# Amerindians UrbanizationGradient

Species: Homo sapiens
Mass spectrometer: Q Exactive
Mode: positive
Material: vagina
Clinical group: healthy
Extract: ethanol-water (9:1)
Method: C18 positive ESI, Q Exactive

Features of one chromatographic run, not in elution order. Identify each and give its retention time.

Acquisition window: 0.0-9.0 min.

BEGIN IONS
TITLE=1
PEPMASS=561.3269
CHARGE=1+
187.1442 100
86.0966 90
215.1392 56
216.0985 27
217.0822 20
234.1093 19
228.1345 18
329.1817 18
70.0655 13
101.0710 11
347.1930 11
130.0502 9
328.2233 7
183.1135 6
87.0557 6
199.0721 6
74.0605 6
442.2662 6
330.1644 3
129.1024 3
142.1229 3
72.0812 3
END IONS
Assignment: Likely formula C24H44N6O9 ([M+H]+, ion C24H45N6O9+). Class: Carboxylic acids and derivatives. tR 2.0 min.
Assigned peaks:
- 442.2662 C20H36N5O6+
- 347.1930 C14H27N4O6+
- 328.2233 C16H30N3O4+
- 234.1093 C8H16N3O5+
- 228.1345 C10H18N3O3+
- 216.0985 C8H14N3O4+
- 215.1392 C10H19N2O3+
- 187.1442 C9H19N2O2+
- 183.1135 C9H15N2O2+
- 130.0502 C5H8NO3+
- 101.0710 C4H9N2O+
- 87.0557 C3H7N2O+
- 86.0966 C5H12N+
- 74.0605 C3H8NO+
- 70.0655 C4H8N+

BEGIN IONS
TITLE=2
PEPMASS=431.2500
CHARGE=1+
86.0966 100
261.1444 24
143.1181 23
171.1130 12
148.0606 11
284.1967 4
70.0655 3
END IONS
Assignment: Likely formula C19H34N4O7 ([M+H]+, ion C19H35N4O7+). tR 1.9 min.
Ranked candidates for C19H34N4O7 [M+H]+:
- CCC(C)C(NC(=O)CN)C(=O)NC(C(=O)NC(CCC(=O)O)C(=O)O)C(C)CC (in silico): 0.08
- CCC(C)C(NC(=O)CN)C(=O)NC(CC(C)C)C(=O)NC(CCC(=O)O)C(=O)O (in silico): 0.04
- CC(C)CC(N)C(=O)NCC(=O)NC(CC(C)C)C(=O)NC(CCC(=O)O)C(=O)O: 0.04
- not listed: 0.84
Assigned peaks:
- 284.1967 C14H26N3O3+
- 261.1444 C11H21N2O5+
- 171.1130 C8H15N2O2+
- 148.0606 C5H10NO4+
- 143.1181 C7H15N2O+
- 86.0966 C5H12N+

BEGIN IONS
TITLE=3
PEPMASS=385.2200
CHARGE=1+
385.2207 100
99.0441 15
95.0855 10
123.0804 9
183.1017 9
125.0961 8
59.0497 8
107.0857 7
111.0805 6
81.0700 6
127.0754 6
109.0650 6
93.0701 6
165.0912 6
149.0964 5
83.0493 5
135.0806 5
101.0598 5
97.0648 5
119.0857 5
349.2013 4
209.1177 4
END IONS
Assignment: The ion is C20H33O7+. This ion alone may not settle the call. tR 3.3 min.
Assigned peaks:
- 385.2207 C20H33O7+ (precursor)
- 349.2013 C20H29O5+ loss of 2 H2O
- 209.1177 C12H17O3+
- 183.1017 C10H15O3+
- 165.0912 C10H13O2+
- 149.0964 C10H13O+
- 135.0806 C9H11O+
- 127.0754 C7H11O2+
- 119.0857 C9H11+
- 111.0805 C7H11O+
- 109.0650 C7H9O+
- 107.0857 C8H11+
- 101.0598 C5H9O2+
- 99.0441 C5H7O2+
- 97.0648 C6H9O+
- 95.0855 C7H11+
- 93.0701 C7H9+
- 83.0493 C5H7O+
- 81.0700 C6H9+
- 59.0497 C3H7O+

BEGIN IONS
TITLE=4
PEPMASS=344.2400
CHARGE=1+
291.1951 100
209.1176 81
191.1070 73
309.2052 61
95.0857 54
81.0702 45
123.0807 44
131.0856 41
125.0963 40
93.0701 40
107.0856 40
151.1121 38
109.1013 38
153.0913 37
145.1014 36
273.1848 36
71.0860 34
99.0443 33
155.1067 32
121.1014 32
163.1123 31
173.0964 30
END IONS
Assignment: The ion is C16H35NNaO5+. This ion alone may not settle the call. tR 3.8 min.
Assigned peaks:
- 163.1123 C11H15O+
- 155.1067 C9H15O2+
- 153.0913 C9H13O2+
- 151.1121 C10H15O+
- 145.1014 C11H13+
- 131.0856 C10H11+
- 109.1013 C8H13+
- 107.0856 C8H11+
- 99.0443 C5H7O2+
- 95.0857 C7H11+
- 93.0701 C7H9+
- 81.0702 C6H9+
- 71.0860 C5H11+

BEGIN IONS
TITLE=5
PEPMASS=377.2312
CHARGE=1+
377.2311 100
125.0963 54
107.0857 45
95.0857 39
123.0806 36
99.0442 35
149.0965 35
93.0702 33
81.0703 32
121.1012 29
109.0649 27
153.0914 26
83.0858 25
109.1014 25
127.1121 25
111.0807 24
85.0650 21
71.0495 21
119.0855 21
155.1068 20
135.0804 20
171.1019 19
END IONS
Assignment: The ion is C22H33O5+. tR 3.8 min.
Assigned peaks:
- 377.2311 C22H33O5+ (precursor)
- 171.1019 C9H15O3+
- 155.1068 C9H15O2+
- 153.0914 C9H13O2+
- 149.0965 C10H13O+
- 135.0804 C9H11O+
- 127.1121 C8H15O+
- 119.0855 C9H11+
- 111.0807 C7H11O+
- 109.1014 C8H13+
- 109.0649 C7H9O+
- 107.0857 C8H11+
- 99.0442 C5H7O2+
- 95.0857 C7H11+
- 93.0702 C7H9+
- 85.0650 C5H9O+
- 83.0858 C6H11+
- 81.0703 C6H9+
- 71.0495 C4H7O+

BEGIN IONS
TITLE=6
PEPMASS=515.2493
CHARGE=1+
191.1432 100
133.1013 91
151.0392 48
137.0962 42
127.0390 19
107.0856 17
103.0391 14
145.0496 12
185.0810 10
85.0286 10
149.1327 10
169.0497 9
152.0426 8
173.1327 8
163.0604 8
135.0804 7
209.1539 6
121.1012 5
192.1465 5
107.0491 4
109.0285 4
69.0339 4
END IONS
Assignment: Likely formula C25H38O11 ([M+H]+, ion C25H39O11+). Class: Saccharolipids. tR 2.9 min.
Ranked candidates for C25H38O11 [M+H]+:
- CC1=CC(=O)CC(C)(C)C1C=CC(C)OC1OC(CO)C(O)C(OC(=O)CC(C)(O)CC(=O)O)C1O (in silico): 0.08
- CC1=CC(=O)CC(C)(C)C1C=CC(C)OC1OC(COC(=O)CC(C)(O)CC(=O)O)C(O)C(O)C1O (in silico): 0.07
- not listed: 0.85
Assigned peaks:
- 209.1539 C13H21O2+
- 191.1432 C13H19O+
- 185.0810 C9H13O4+
- 173.1327 C13H17+
- 169.0497 C8H9O4+
- 163.0604 C6H11O5+
- 151.0392 C8H7O3+
- 149.1327 C11H17+
- 145.0496 C6H9O4+
- 137.0962 C9H13O+
- 135.0804 C9H11O+
- 127.0390 C6H7O3+
- 109.0285 C6H5O2+
- 107.0856 C8H11+
- 107.0491 C7H7O+
- 103.0391 C4H7O3+
- 85.0286 C4H5O2+

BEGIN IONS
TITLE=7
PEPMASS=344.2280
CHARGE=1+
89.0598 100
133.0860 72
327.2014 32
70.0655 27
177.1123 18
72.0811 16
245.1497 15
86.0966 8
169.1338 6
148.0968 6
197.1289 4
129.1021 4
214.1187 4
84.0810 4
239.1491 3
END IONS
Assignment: The ion is C14H34NO8+. Class: Organooxygen compounds. tR 1.9 min.
Assigned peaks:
- 327.2014 C14H31O8+ loss of NH3
- 177.1123 C8H17O4+
- 89.0598 C4H9O2+

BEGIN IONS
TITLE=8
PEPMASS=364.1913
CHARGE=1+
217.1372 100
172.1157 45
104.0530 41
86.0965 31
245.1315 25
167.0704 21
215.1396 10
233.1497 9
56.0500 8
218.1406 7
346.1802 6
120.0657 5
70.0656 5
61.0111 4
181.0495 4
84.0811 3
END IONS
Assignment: Likely formula C15H29N3O5S ([M+H]+, ion C15H30N3O5S+). tR 1.5 min.
Assigned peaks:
- 346.1802 C15H28N3O4S+ loss of H2O
- 245.1315 C11H21N2O2S+
- 233.1497 C10H21N2O4+
- 217.1372 C10H21N2OS+
- 215.1396 C10H19N2O3+
- 181.0495 C9H9O4+
- 172.1157 C9H18NS+
- 167.0704 C9H11O3+
- 120.0657 C4H10NO3+
- 104.0530 C4H10NS+
- 86.0965 C5H12N+
- 70.0656 C4H8N+
- 61.0111 C2H5S+
- 56.0500 C3H6N+

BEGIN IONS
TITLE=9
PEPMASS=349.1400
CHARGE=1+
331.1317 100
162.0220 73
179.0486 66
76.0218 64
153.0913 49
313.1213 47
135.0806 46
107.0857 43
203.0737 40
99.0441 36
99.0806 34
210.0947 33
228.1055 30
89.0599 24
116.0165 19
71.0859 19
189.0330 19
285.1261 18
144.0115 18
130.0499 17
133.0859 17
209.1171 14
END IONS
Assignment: The ion is C20H22NaO4+. This ion alone may not settle the call. tR 2.6 min.
Assigned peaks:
- 331.1317 C20H20NaO3+ loss of H2O
- 285.1261 C19H18NaO+ loss of CH2O2 + H2O
- 209.1171 C12H17O3+
- 179.0486 C13H7O+
- 153.0913 C9H13O2+
- 135.0806 C9H11O+
- 107.0857 C8H11+
- 99.0806 C6H11O+
- 99.0441 C5H7O2+
- 71.0859 C5H11+

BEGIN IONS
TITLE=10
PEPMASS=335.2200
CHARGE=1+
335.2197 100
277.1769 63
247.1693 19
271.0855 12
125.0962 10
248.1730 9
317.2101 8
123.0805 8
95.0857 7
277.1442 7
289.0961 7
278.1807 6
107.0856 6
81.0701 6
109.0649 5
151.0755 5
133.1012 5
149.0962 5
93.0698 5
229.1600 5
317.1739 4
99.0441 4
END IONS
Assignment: Likely formula C18H32O4 ([M+Na]+, ion C18H32NaO4+). tR 3.5 min.
Assigned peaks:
- 335.2197 C18H32NaO4+ (precursor)
- 317.2101 C18H30NaO3+ loss of H2O
- 277.1769 C15H26NaO3+ loss of C3H6O
- 247.1693 C16H23O2+ loss of C2H9NaO2
- 229.1600 C16H21O+
- 151.0755 C9H11O2+
- 149.0962 C10H13O+
- 109.0649 C7H9O+
- 107.0856 C8H11+
- 99.0441 C5H7O2+
- 95.0857 C7H11+
- 93.0698 C7H9+
- 81.0701 C6H9+

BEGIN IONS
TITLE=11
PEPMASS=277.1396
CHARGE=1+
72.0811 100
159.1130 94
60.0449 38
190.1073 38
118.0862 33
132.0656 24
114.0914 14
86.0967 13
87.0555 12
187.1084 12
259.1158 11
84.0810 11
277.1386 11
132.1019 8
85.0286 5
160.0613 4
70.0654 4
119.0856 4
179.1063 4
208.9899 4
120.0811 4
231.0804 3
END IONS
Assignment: Likely formula C11H20N2O6 ([M+H]+, ion C11H21N2O6+). Class: Carboxylic acids and derivatives. tR 0.9 min.
Assigned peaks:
- 277.1386 C11H21N2O6+ (precursor)
- 190.1073 C8H16NO4+ loss of C3H5NO2
- 187.1084 C8H15N2O3+ loss of C3H6O3
- 160.0613 C6H10NO4+
- 159.1130 C7H15N2O2+
- 132.1019 C6H14NO2+
- 132.0656 C5H10NO3+
- 118.0862 C5H12NO2+
- 114.0914 C6H12NO+
- 87.0555 C3H7N2O+
- 86.0967 C5H12N+
- 85.0286 C4H5O2+
- 84.0810 C5H10N+
- 72.0811 C4H10N+
- 60.0449 C2H6NO+

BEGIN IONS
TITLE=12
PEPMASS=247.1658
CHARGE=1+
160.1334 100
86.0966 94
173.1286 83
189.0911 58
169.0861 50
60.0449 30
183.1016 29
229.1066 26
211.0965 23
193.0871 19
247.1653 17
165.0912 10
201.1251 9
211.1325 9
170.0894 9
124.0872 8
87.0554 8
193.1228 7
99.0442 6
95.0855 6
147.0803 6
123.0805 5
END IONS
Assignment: Likely formula C11H22N2O4 ([M+H]+, ion C11H23N2O4+). Class: Carboxylic acids and derivatives. tR 2.2 min.
Assigned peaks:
- 247.1653 C11H23N2O4+ (precursor)
- 183.1016 C10H15O3+ loss of CH8N2O
- 173.1286 C8H17N2O2+ loss of C3H6O2
- 169.0861 C9H13O3+ loss of C2H10N2O
- 165.0912 C10H13O2+ loss of CH10N2O2
- 160.1334 C8H18NO2+ loss of C3H5NO2
- 147.0803 C10H11O+
- 99.0442 C5H7O2+
- 95.0855 C7H11+
- 87.0554 C3H7N2O+
- 86.0966 C5H12N+
- 60.0449 C2H6NO+

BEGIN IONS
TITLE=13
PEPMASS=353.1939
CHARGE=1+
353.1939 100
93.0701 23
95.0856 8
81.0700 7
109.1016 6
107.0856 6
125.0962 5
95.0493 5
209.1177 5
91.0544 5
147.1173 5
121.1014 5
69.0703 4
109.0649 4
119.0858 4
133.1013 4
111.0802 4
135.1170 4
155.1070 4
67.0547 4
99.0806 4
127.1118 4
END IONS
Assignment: The ion is C17H30NaO6+. This ion alone may not settle the call. tR 4.4 min.
Assigned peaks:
- 353.1939 C17H30NaO6+ (precursor)
- 209.1177 C12H17O3+
- 155.1070 C9H15O2+
- 147.1173 C11H15+
- 135.1170 C10H15+
- 127.1118 C8H15O+
- 119.0858 C9H11+
- 111.0802 C7H11O+
- 109.1016 C8H13+
- 109.0649 C7H9O+
- 107.0856 C8H11+
- 99.0806 C6H11O+
- 95.0856 C7H11+
- 95.0493 C6H7O+
- 93.0701 C7H9+
- 91.0544 C7H7+
- 81.0700 C6H9+
- 69.0703 C5H9+
- 67.0547 C5H7+

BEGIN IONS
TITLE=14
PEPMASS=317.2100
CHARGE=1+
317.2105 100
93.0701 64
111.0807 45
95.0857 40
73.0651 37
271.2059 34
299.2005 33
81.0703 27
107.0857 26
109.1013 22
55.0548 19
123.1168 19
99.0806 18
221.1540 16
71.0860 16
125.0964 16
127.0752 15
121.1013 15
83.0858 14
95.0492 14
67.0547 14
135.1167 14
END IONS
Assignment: The ion is C18H30NaO3+. This ion alone may not settle the call. tR 4.3 min.
Assigned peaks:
- 317.2105 C18H30NaO3+ (precursor)
- 221.1540 C14H21O2+ loss of C4H9NaO
- 135.1167 C10H15+
- 127.0752 C7H11O2+
- 123.1168 C9H15+
- 111.0807 C7H11O+
- 109.1013 C8H13+
- 107.0857 C8H11+
- 99.0806 C6H11O+
- 95.0857 C7H11+
- 95.0492 C6H7O+
- 93.0701 C7H9+
- 83.0858 C6H11+
- 81.0703 C6H9+
- 73.0651 C4H9O+
- 71.0860 C5H11+
- 67.0547 C5H7+
- 55.0548 C4H7+

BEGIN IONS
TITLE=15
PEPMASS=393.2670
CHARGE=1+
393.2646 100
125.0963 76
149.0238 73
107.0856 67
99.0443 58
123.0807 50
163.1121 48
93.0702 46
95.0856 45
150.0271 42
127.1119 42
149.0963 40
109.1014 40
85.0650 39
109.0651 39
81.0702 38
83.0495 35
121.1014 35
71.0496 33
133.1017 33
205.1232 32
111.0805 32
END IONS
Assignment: Ion C20H41O5S+; neutral C20H40O5S, RDBE 1; structure open. tR 4.3 min.
Assigned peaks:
- 393.2646 C20H41O5S+ (precursor)
- 205.1232 C13H17O2+
- 163.1121 C11H15O+
- 149.0963 C10H13O+
- 127.1119 C8H15O+
- 111.0805 C7H11O+
- 109.1014 C8H13+
- 109.0651 C7H9O+
- 107.0856 C8H11+
- 99.0443 C5H7O2+
- 95.0856 C7H11+
- 93.0702 C7H9+
- 85.0650 C5H9O+
- 83.0495 C5H7O+
- 81.0702 C6H9+
- 71.0496 C4H7O+

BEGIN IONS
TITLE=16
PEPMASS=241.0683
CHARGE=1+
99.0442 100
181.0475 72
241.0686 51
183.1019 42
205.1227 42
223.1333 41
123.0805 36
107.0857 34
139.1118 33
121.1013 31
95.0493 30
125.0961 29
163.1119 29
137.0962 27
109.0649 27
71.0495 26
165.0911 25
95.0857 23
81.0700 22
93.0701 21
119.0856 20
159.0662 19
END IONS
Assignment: Likely formula C9H14O6 ([M+Na]+, ion C9H14NaO6+). tR 2.6 min.
Assigned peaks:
- 241.0686 C9H14NaO6+ (precursor)
- 181.0475 C7H10NaO4+ loss of C2H4O2
- 159.0662 C7H11O4+ loss of C2H3NaO2
- 109.0649 C7H9O+
- 99.0442 C5H7O2+
- 95.0857 C7H11+
- 95.0493 C6H7O+
- 93.0701 C7H9+
- 81.0700 C6H9+
- 71.0495 C4H7O+

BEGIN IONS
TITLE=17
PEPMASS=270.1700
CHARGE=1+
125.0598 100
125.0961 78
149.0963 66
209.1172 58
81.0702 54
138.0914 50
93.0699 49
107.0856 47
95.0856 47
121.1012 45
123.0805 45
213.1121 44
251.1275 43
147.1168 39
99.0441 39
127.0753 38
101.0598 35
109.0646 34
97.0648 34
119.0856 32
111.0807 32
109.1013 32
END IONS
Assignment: The ion is C14H24NO4+. tR 2.7 min.
Assigned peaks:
- 213.1121 C11H17O4+ loss of C3H7N
- 209.1172 C12H17O3+ loss of C2H7NO
- 149.0963 C10H13O+
- 147.1168 C11H15+
- 127.0753 C7H11O2+
- 125.0598 C7H9O2+
- 119.0856 C9H11+
- 111.0807 C7H11O+
- 109.1013 C8H13+
- 109.0646 C7H9O+
- 107.0856 C8H11+
- 101.0598 C5H9O2+
- 99.0441 C5H7O2+
- 97.0648 C6H9O+
- 95.0856 C7H11+
- 93.0699 C7H9+
- 81.0702 C6H9+

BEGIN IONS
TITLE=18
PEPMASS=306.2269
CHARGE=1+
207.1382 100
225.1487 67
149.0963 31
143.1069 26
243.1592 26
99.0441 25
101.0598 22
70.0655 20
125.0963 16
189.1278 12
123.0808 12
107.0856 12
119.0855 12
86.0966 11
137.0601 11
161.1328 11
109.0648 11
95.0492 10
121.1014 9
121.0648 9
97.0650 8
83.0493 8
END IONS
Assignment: The ion is C15H32NO5+. tR 2.1 min.
Assigned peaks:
- 243.1592 C13H23O4+ loss of C2H9NO
- 225.1487 C13H21O3+ loss of C2H11NO2
- 207.1382 C13H19O2+ loss of C2H13NO3
- 189.1278 C13H17O+
- 161.1328 C12H17+
- 149.0963 C10H13O+
- 143.1069 C8H15O2+
- 137.0601 C8H9O2+
- 121.0648 C8H9O+
- 119.0855 C9H11+
- 109.0648 C7H9O+
- 107.0856 C8H11+
- 101.0598 C5H9O2+
- 99.0441 C5H7O2+
- 97.0650 C6H9O+
- 95.0492 C6H7O+
- 83.0493 C5H7O+

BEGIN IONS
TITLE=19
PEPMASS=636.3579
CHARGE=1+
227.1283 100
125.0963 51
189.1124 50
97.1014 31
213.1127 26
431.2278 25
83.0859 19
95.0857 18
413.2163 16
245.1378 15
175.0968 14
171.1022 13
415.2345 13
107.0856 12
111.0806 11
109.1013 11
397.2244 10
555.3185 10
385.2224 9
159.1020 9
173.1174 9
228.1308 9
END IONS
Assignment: Likely formula C30H50O13 ([M+NH4]+, ion C30H54NO13+). tR 4.5 min.
Assigned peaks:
- 555.3185 C29H47O10+ loss of CH7NO3
- 431.2278 C21H35O9+
- 415.2345 C21H35O8+
- 413.2163 C21H33O8+
- 397.2244 C21H33O7+
- 385.2224 C20H33O7+
- 245.1378 C12H21O5+
- 227.1283 C12H19O4+
- 213.1127 C11H17O4+
- 189.1124 C9H17O4+
- 175.0968 C8H15O4+
- 173.1174 C9H17O3+
- 171.1022 C9H15O3+
- 159.1020 C8H15O3+
- 111.0806 C7H11O+
- 109.1013 C8H13+
- 107.0856 C8H11+
- 97.1014 C7H13+
- 95.0857 C7H11+
- 83.0859 C6H11+

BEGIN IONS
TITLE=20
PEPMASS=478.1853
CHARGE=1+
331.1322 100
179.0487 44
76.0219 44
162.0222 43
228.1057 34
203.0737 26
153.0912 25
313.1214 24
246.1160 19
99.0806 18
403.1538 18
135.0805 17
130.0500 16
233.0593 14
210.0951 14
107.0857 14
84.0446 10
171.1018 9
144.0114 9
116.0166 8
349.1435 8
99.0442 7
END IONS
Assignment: Likely formula C19H31N3O9S ([M+H]+, ion C19H32N3O9S+). Class: Carboxylic acids and derivatives. tR 2.6 min.
Ranked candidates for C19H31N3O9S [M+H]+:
- CCCCCC(=O)C(CC(=O)O)SCC(NC(=O)CCC(N)C(=O)O)C(=O)NCC(=O)O (in silico): 0.05
- NC(CCC(=O)NC(CSC1CC(=O)OC1CCCCCO)C(=O)NCC(=O)O)C(=O)O (in silico): 0.04
- CCCCCC(=O)CC(SCC(NC(=O)CCC(N)C(=O)O)C(=O)NCC(=O)O)C(=O)O (in silico): 0.03
- not listed: 0.88
Assigned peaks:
- 403.1538 C17H27N2O7S+ loss of C2H5NO2
- 349.1435 C14H25N2O6S+
- 331.1322 C14H23N2O5S+
- 313.1214 C14H21N2O4S+
- 246.1160 C11H20NO3S+
- 228.1057 C11H18NO2S+
- 210.0951 C11H16NOS+
- 203.0737 C9H15O3S+
- 171.1018 C9H15O3+
- 162.0222 C5H8NO3S+
- 153.0912 C9H13O2+
- 144.0114 C5H6NO2S+
- 135.0805 C9H11O+
- 130.0500 C5H8NO3+
- 116.0166 C4H6NOS+
- 107.0857 C8H11+
- 99.0806 C6H11O+
- 99.0442 C5H7O2+
- 84.0446 C4H6NO+
- 76.0219 C2H6NS+

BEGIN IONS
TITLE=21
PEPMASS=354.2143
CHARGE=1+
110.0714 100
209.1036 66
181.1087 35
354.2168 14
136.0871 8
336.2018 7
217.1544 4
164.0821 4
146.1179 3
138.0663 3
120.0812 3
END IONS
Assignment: Likely formula C16H27N5O4 ([M+H]+, ion C16H28N5O4+). Class: Polypeptides. tR 1.1 min.
Assigned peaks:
- 354.2168 C16H28N5O4+ (precursor)
- 336.2018 C16H26N5O3+ loss of H2O
- 209.1036 C9H13N4O2+
- 181.1087 C8H13N4O+
- 136.0871 C7H10N3+
- 110.0714 C5H8N3+

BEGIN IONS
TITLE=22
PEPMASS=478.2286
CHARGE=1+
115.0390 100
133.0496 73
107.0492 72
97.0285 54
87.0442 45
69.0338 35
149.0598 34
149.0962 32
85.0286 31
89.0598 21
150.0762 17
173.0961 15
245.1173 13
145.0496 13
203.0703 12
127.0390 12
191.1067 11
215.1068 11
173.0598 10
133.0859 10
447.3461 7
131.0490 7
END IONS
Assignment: The ion is C21H36NO11+. tR 2.2 min.
Assigned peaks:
- 245.1173 C15H17O3+
- 215.1068 C14H15O2+
- 203.0703 C12H11O3+
- 191.1067 C12H15O2+
- 173.0961 C12H13O+
- 173.0598 C11H9O2+
- 150.0762 C5H12NO4+
- 149.0962 C10H13O+
- 149.0598 C9H9O2+
- 145.0496 C6H9O4+
- 133.0496 C5H9O4+
- 131.0490 C9H7O+
- 127.0390 C6H7O3+
- 115.0390 C5H7O3+
- 107.0492 C7H7O+
- 97.0285 C5H5O2+
- 89.0598 C4H9O2+
- 87.0442 C4H7O2+
- 85.0286 C4H5O2+
- 69.0338 C4H5O+

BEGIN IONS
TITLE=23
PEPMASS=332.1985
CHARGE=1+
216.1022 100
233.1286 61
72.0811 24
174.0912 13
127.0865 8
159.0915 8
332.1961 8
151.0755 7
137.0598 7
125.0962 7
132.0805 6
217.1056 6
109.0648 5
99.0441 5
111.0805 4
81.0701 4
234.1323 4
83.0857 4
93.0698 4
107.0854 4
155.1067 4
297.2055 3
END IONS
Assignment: Likely formula C18H25N3O3 ([M+H]+, ion C18H26N3O3+). tR 3.0 min.
Assigned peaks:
- 332.1961 C18H26N3O3+ (precursor)
- 233.1286 C13H17N2O2+ loss of C5H9NO
- 216.1022 C13H14NO2+
- 174.0912 C11H12NO+
- 159.0915 C10H11N2+
- 151.0755 C9H11O2+
- 137.0598 C8H9O2+
- 132.0805 C9H10N+
- 127.0865 C6H11N2O+
- 111.0805 C7H11O+
- 109.0648 C7H9O+
- 99.0441 C5H7O2+
- 72.0811 C4H10N+

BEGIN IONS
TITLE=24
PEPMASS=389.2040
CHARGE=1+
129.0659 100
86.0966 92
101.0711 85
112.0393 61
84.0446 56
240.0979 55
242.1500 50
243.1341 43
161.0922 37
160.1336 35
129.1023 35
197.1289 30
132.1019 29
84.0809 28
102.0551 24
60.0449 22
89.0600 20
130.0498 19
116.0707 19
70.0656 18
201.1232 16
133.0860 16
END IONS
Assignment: Likely formula C16H28N4O7 ([M+H]+, ion C16H29N4O7+). tR 1.8 min.
Assigned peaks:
- 243.1341 C11H19N2O4+
- 242.1500 C11H20N3O3+
- 240.0979 C10H14N3O4+
- 201.1232 C9H17N2O3+
- 197.1289 C10H17N2O2+
- 161.0922 C6H13N2O3+
- 160.1336 C8H18NO2+
- 132.1019 C6H14NO2+
- 130.0498 C5H8NO3+
- 129.1023 C6H13N2O+
- 129.0659 C5H9N2O2+
- 116.0707 C5H10NO2+
- 112.0393 C5H6NO2+
- 102.0551 C4H8NO2+
- 101.0711 C4H9N2O+
- 89.0600 C4H9O2+
- 86.0966 C5H12N+
- 84.0809 C5H10N+
- 84.0446 C4H6NO+
- 70.0656 C4H8N+
- 60.0449 C2H6NO+
